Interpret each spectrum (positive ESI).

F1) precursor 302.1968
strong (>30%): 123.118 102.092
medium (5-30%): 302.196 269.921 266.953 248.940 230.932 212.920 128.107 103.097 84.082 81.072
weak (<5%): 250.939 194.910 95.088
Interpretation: Composition C15H28NO5+; not identified further. (p = 0.99). Retention time: 48 s.
Candidates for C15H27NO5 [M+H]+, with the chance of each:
CC1(C)CC(OC(=O)CCC(=O)O)CC(C)(C)N1CCO: 56%
CCON1C(C)(C)CC(OC(=O)CCC(=O)O)CC1(C)C: 5%
other: 39%
Peaks:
m/z 302.196 C15H28NO5+ (precursor)
m/z 128.107 C7H14NO+
m/z 123.118 C9H15+
m/z 102.092 C5H12NO+
m/z 84.082 C5H10N+
m/z 81.072 C6H9+

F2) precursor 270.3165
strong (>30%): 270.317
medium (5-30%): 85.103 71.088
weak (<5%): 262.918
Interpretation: Composition C18H40N+; not identified further. Class: Organonitrogen compounds. (p = 1.00). Retention time: 450 s.
Peaks:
m/z 270.317 C18H40N+ (precursor)
m/z 85.103 C6H13+

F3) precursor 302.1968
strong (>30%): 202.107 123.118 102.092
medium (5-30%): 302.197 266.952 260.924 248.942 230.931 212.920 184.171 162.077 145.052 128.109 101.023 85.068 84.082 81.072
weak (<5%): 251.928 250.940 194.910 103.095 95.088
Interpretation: Composition C15H28NO5+; not identified further. (p = 0.99). Retention time: 18 s.
Candidates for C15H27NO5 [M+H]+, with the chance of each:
CC1(C)CC(OC(=O)CCC(=O)O)CC(C)(C)N1CCO: 36%
CCON1C(C)(C)CC(OC(=O)CCC(=O)O)CC1(C)C: 5%
other: 59%
Peaks:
m/z 302.197 C15H28NO5+ (precursor)
m/z 202.107 C9H16NO4+
m/z 184.171 C11H22NO+
m/z 162.077 C6H12NO4+
m/z 145.052 C6H9O4+
m/z 128.109 C7H14NO+
m/z 123.118 C9H15+
m/z 102.092 C5H12NO+
m/z 101.023 C4H5O3+
m/z 84.082 C5H10N+
m/z 81.072 C6H9+

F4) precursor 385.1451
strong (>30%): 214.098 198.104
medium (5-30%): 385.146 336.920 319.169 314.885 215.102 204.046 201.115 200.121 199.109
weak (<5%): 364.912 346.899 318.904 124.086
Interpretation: Likely formula C18H20N6O2S ([M+H]+, ion C18H21N6O2S+). Class: Benzene and substituted derivatives. (p = 0.95). Retention time: 267 s.
Candidates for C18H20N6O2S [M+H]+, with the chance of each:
Cc1cc(C)nc(Nc2ccc(S(=O)(=O)Nc3nc(C)cc(C)n3)cc2)n1 (in silico): 23%
other: 77%
Peaks:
m/z 385.146 C18H21N6O2S+ (precursor)
m/z 319.169 C18H19N6+
m/z 214.098 C12H12N3O+
m/z 124.086 C6H10N3+

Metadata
Acquired on: impact
This injection: run type: blank; method: C18 reverse phase, positive ESI, Bruker Maxis Impact
Dataset: SEED Grants - - Fecal
Repository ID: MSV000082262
